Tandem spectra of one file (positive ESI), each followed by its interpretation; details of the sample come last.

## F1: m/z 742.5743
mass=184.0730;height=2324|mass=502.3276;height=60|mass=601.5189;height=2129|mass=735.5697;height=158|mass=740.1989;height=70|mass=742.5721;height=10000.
ether phosphatidylcholine; PC O-34:3; C42H80NO7P; [M+H]+. It comes off at 401 s.
Peak formulas, by exact mass: m/z 184.0730 C5H15NO4P+; m/z 601.5189 C39H69O4+; m/z 742.5721 C42H81NO7P+ (precursor)

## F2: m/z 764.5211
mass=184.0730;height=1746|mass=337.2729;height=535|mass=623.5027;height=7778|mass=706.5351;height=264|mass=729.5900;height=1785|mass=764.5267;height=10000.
Ion formula C43H75NO8P+; adduct and structure open. Class: Glycerophospholipids. It comes off at 365 s.
Peak formulas, by exact mass: m/z 184.0730 C5H15NO4P+; m/z 337.2729 C21H37O3+; m/z 623.5027 C41H67O4+; m/z 764.5267 C43H75NO8P+ (precursor)

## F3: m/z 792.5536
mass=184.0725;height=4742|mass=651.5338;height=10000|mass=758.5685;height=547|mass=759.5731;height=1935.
Ion formula C45H79NO8P+; adduct and structure open. Class: Glycerophospholipids. It comes off at 411 s.
Peak formulas, by exact mass: m/z 184.0725 C5H15NO4P+; m/z 651.5338 C43H71O4+

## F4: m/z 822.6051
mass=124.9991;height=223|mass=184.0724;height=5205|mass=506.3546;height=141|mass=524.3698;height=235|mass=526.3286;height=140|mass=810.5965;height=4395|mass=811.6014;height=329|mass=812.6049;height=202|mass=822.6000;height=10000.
Ion formula C47H85NO8P+; adduct and structure open. Class: Glycerophospholipids. It comes off at 414 s.
Peak formulas, by exact mass: m/z 124.9991 C2H6O4P+; m/z 184.0724 C5H15NO4P+; m/z 524.3698 C26H55NO7P+; m/z 822.6000 C47H85NO8P+ (precursor)

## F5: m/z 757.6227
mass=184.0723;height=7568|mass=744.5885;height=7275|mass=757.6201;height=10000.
Likely formula C43H85N2O6P ([M+H]+, ion C43H86N2O6P+). Class: Sphingolipids. It comes off at 405 s.
Peak formulas, by exact mass: m/z 184.0723 C5H15NO4P+; m/z 757.6201 C43H86N2O6P+ (precursor)

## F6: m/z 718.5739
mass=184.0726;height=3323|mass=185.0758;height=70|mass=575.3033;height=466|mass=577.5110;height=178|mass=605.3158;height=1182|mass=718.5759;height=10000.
Lipid: PC O-32:1 (C40H80NO7P, [M+H]+). It comes off at 395 s.
Peak formulas, by exact mass: m/z 184.0726 C5H15NO4P+; m/z 718.5759 C40H81NO7P+ (precursor)

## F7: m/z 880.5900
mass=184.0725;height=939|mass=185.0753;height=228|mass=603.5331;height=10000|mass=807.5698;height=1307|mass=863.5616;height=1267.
Fragments are those of a phosphatidylinositol. Mass fits PI 36:2, C45H83O13P, as [M+NH4]+. It comes off at 356 s.
Peak formulas, by exact mass: m/z 603.5331 C39H71O4+; m/z 807.5698 C43H84O11P+; m/z 863.5616 C45H84O13P+

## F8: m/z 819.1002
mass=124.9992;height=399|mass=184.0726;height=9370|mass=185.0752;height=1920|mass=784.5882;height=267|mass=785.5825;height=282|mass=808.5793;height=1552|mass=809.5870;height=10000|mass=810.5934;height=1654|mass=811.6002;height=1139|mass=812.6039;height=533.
Not annotated. It comes off at 394 s.

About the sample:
Species: Mus musculus
Material: plasma
Treatment: maternal control diet, no BPA
Time: 10 months
Study: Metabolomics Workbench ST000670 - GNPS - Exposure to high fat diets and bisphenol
